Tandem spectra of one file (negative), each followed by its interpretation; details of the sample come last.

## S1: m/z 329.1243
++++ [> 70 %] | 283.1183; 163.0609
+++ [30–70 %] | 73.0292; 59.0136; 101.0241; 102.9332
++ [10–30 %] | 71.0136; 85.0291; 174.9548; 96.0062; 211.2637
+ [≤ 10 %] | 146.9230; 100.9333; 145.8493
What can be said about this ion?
Composition C15H21O8-; not identified further. It comes off at 7.6 min. CE 35.
Peaks: 59.0136: C2H3O2-; 71.0136: C3H3O2-; 73.0292: C3H5O2-; 85.0291: C4H5O2-; 101.0241: C4H5O3-; 163.0609: C6H11O5-; 283.1183: C14H19O6-

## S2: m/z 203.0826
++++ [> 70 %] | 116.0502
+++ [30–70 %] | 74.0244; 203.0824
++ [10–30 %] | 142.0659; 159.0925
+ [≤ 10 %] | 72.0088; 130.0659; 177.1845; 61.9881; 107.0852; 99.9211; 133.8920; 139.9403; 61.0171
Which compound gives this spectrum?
[M-H]- of Tryptophan (C11H12N2O2); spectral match. NC(Cc1c[nH]c2ccccc12)C(=O)O. It comes off at 5.4 min. CE 35.
Peaks: 72.0088: C2H2NO2-; 74.0244: C2H4NO2- glycinate; 116.0502: C8H6N-; 142.0659: C10H8N-; 159.0925: C10H11N2-; 203.0824: C11H11N2O2- precursor

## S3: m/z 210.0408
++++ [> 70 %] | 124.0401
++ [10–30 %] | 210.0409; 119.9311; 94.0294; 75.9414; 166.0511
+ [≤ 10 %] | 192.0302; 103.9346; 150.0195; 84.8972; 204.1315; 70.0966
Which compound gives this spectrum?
Composition C9H8NO5-; not identified further. It comes off at 6.7 min. CE 35.
Peaks: 94.0294: C5H4NO-; 124.0401: C6H6NO2-; 150.0195: C7H4NO3-; 166.0511: C8H8NO3-; 192.0302: C9H6NO4-; 210.0409: C9H8NO5- precursor

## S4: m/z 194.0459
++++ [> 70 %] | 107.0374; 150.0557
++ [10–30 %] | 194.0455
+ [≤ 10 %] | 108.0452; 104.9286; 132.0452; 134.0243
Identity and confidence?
Best structure, with high confidence: N-Acetyl Mesalazine, CC(=O)Nc1ccc(O)c(C(=O)O)c1 (C9H9NO4, [M-H]-). Likely class: Benzene and substituted derivatives. It comes off at 7.6 min. CE 35.
Possible structures for C9H9NO4 [M-H]- (probability): N-Acetyl Mesalazine, CC(=O)Nc1ccc(O)c(C(=O)O)c1 96%; none of these 4%
Peaks: 107.0374: C6H5NO-•; 108.0452: C6H6NO-; 150.0557: C8H8NO2-; 194.0455: C9H8NO4- precursor

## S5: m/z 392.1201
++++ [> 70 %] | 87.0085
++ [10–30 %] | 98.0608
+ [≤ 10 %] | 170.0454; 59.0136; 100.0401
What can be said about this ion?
C15H22NO11-; most likely C15H23NO11 as [M-H]-. No structure assigned. Likely class: Organooxygen compounds. It comes off at 5.6 min. CE 35.
Possible structures for C15H23NO11 [M-H]- (probability): CC(=O)NC1C(O)CC(O)(C(=O)O)OC1C(O)C(COC(C)=O)OC(C)=O 18%; CC(=O)NC1C(O)CC(O)(C(=O)O)OC1C(OC(C)=O)C(O)COC(C)=O 12%; CC(=O)NC(C(O)CC(=O)C(=O)O)C(O)C(OC(C)=O)C(O)COC(C)=O 3%; none of these 67%
Peaks: 87.0085: C3H3O3-; 98.0608: C5H8NO-; 170.0454: C7H8NO4-

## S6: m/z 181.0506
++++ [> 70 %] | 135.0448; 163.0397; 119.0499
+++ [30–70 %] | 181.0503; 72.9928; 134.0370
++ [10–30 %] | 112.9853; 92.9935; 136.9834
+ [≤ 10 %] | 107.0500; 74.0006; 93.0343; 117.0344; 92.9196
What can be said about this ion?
Composition C9H9O4-; not identified further. It comes off at 5.6 min. CE 35.
Peaks: 72.9928: C2HO3-; 93.0343: C6H5O-; 107.0500: C7H7O-; 119.0499: C8H7O-; 134.0370: C8H6O2-•; 135.0448: C8H7O2-; 163.0397: C9H7O3-; 181.0503: C9H9O4- precursor

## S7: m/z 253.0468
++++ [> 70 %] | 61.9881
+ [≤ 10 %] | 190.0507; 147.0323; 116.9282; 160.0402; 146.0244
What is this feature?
Composition C10H9N2O6-; not identified further. It comes off at 5.8 min. CE 35.

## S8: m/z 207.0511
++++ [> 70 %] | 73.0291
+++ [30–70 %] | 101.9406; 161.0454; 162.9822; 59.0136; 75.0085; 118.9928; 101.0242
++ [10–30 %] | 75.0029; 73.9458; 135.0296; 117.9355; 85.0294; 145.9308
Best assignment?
Composition C7H11O7-; not identified further. It comes off at 5.9 min. CE 35.
Peaks: 59.0136: C2H3O2-; 73.0291: C3H5O2-; 75.0085: C2H3O3-; 85.0294: C4H5O2-; 101.0242: C4H5O3-; 135.0296: C4H7O5-; 161.0454: C6H9O5-

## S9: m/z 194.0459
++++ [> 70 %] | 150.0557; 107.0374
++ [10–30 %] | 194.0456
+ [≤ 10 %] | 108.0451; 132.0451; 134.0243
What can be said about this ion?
Composition C9H8NO4-; not identified further. It comes off at 6.8 min. CE 35.
Peaks: 107.0374: C6H5NO-•; 108.0451: C6H6NO-; 150.0557: C8H8NO2-; 194.0456: C9H8NO4- precursor

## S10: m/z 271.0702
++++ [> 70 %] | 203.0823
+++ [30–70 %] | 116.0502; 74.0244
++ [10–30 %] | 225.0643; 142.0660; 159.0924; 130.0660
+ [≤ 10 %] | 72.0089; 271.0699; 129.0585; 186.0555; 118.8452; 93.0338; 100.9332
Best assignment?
Composition C12H12N2NaO4-; not identified further. This ion alone may not settle the call. It comes off at 5.4 min. CE 35.
Peaks: 74.0244: C2H4NO2-; 116.0502: C8H6N-; 130.0660: C9H8N-; 142.0660: C10H8N-; 159.0924: C10H11N2-; 203.0823: C11H11N2O2-; 225.0643: C11H10N2NaO2-; 271.0699: C12H12N2NaO4- precursor

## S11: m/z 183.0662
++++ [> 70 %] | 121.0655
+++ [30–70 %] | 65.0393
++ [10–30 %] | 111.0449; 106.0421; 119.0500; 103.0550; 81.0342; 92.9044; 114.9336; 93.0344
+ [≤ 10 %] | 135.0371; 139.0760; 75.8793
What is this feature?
C9H11O4-; most likely C9H12O4 as [M-H]-. No structure assigned. It comes off at 5.2 min. CE 35.
Possible structures for C9H12O4 [M-H]- (probability): 3-[(5S,6R)-5,6-dihydroxycyclohexa-1,3-dienyl]propanoic acid, O=C(O)CCC1=CC=CC(O)C1O 26%; 3-(1-Carboxy-ethyl)-3,5-cyclo-hexadiene-1,2-diol, CC(C(=O)O)C1=CC=CC(O)C1O 3%; none of these 71%
Peaks: 65.0393: C5H5-; 81.0342: C5H5O-; 93.0344: C6H5O-; 103.0550: C8H7-; 106.0421: C7H6O-•; 111.0449: C6H7O2-; 119.0500: C8H7O-; 121.0655: C8H9O-; 139.0760: C8H11O2-

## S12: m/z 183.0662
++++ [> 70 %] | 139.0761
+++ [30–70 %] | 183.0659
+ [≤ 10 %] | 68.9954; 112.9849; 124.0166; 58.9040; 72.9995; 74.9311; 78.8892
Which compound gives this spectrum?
C9H11O4-; most likely C9H12O4 as [M-H]-. No structure assigned. It comes off at 7.8 min. CE 35.
Possible structures for C9H12O4 [M-H]- (probability): bicyclo[2.2.1]heptane-2,3-dicarboxylic acid, O=C(O)C1C2CCC(C2)C1C(=O)O 21%; 1-methylcyclohex-4-ene-1,2-dicarboxylic acid, CC1(C(=O)O)CC=CCC1C(=O)O 3%; none of these 76%
Peaks: 139.0761: C8H11O2-; 183.0659: C9H11O4- precursor

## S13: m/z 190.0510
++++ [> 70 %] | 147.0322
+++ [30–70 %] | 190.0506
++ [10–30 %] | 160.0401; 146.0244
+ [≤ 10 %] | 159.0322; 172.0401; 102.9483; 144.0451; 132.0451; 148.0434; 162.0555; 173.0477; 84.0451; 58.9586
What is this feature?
Composition C10H8NO3-; not identified further. It comes off at 5.7 min. CE 35.
Peaks: 132.0451: C8H6NO-; 144.0451: C9H6NO-; 147.0322: C8H5NO2-•; 160.0401: C9H6NO2-; 172.0401: C10H6NO2-; 190.0506: C10H8NO3- precursor

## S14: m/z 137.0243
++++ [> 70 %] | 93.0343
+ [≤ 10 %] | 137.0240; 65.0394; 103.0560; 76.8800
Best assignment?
C7H5O3-; most likely C7H6O3 as [M-H]-. No structure assigned. It comes off at 6.1 min. CE 35.
Possible structures for C7H6O3 [M-H]- (probability): Salicylic acid, O=C(O)c1ccccc1O 41%; 4-Hydroxybenzoic acid, O=C(O)c1ccc(O)cc1 10%; 3-(furan-3-yl)prop-2-enoic acid, O=C(O)C=Cc1ccoc1 3%; none of these 46%
Peaks: 93.0343: C6H5O-; 137.0240: C7H5O3- precursor

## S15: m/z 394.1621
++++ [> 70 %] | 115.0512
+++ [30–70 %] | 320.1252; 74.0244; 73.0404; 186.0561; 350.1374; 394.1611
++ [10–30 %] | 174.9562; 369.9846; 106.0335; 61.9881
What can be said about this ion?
Composition C18H24N3O7-; not identified further. It comes off at 7.1 min. CE 35.
Peaks: 73.0404: C2H5N2O-; 74.0244: C2H4NO2-; 115.0512: C4H7N2O2-; 186.0561: C11H8NO2-; 320.1252: C15H18N3O5-; 394.1611: C18H24N3O7- precursor

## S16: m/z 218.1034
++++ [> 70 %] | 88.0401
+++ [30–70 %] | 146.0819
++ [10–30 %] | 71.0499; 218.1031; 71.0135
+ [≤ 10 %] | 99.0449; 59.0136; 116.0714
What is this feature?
Neutral formula C9H17NO5 ([M-H]-); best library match pantothenic acid, SMILES CC(C)(CO)C(O)C(=O)NCCC(=O)O. Belongs to Organic oxygen compounds / Organooxygen compounds. It comes off at 4.9 min. CE 35.
Peaks: 59.0136: C2H3O2- acetate or sugar cross-ring ion; 71.0135: C3H3O2-; 71.0499: C4H7O-; 88.0401: C3H6NO2-; 99.0449: C5H7O2-; 116.0714: C5H10NO2-; 146.0819: C6H12NO3-; 218.1031: C9H16NO5- precursor

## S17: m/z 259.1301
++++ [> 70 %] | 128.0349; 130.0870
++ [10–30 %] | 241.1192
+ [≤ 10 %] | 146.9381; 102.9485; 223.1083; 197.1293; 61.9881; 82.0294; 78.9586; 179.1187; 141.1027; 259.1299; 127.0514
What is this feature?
Composition C11H19N2O5-; not identified further. Likely class: Carboxylic acids and derivatives. It comes off at 6.0 min. CE 35.
Peaks: 128.0349: C5H6NO3-; 130.0870: C6H12NO2-; 197.1293: C10H17N2O2-; 223.1083: C11H15N2O3-; 241.1192: C11H17N2O4-; 259.1299: C11H19N2O5- precursor

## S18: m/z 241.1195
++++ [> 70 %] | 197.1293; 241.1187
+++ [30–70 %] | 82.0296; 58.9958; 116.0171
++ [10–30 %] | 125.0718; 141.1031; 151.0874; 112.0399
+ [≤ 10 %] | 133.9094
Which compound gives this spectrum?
C11H17N2O4-; most likely C11H18N2O4 as [M-H]-. No structure assigned. It comes off at 7.1 min. CE 35.
Possible structures for C11H18N2O4 [M-H]- (probability): Pyroglutamylleucine, CC(C)CC(NC(=O)C1CCC(=O)N1)C(=O)O 43%; PyroglutamylIsoleucine, CCC(C)C(NC(=O)C1CCC(=O)N1)C(=O)O 10%; none of these 47%
Peaks: 82.0296: C4H4NO-; 112.0399: C5H6NO2-; 125.0718: C6H9N2O-; 141.1031: C7H13N2O-; 151.0874: C8H11N2O-; 197.1293: C10H17N2O2-; 241.1187: C11H17N2O4- precursor

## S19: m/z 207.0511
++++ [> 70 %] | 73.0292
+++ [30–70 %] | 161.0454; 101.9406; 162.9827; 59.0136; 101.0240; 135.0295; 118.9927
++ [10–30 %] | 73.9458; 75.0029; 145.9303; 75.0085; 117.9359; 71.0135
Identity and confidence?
Composition C7H11O7-; not identified further. It comes off at 6.4 min. CE 35.
Peaks: 59.0136: C2H3O2-; 71.0135: C3H3O2-; 73.0292: C3H5O2-; 75.0085: C2H3O3-; 101.0240: C4H5O3-; 135.0295: C4H7O5-; 161.0454: C6H9O5-

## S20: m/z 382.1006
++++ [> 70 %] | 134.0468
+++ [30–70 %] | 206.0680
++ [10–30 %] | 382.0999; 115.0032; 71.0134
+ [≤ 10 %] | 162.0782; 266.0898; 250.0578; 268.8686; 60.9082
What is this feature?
[M-H]- of S-N6-succinyladenosine (C14H17N5O8); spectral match. O=C(O)CC(Nc1ncnc2c1ncn2C1OC(CO)C(O)C1O)C(=O)O. (Purine nucleosides). It comes off at 5.3 min. CE 35.
Peaks: 71.0134: C3H3O2-; 115.0032: C4H3O4-; 134.0468: C5H4N5- deprotonated adenine; 162.0782: C7H8N5-; 206.0680: C8H8N5O2-; 250.0578: C9H8N5O4-; 382.0999: C14H16N5O8- precursor

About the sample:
Species: Homo sapiens
Acquired on: Thermo Fusion Tribrid Orbitrap
This injection: material: colon biopsy; clinical group: ulcerative colitis; treatment: before FMT-AID; chromatography: Reversed phase; ACQUITY UPLC CSH C18 (100 x 1 mm, 1.7 um); factor: Pre-FMT; sample source: Biopsy
Dataset: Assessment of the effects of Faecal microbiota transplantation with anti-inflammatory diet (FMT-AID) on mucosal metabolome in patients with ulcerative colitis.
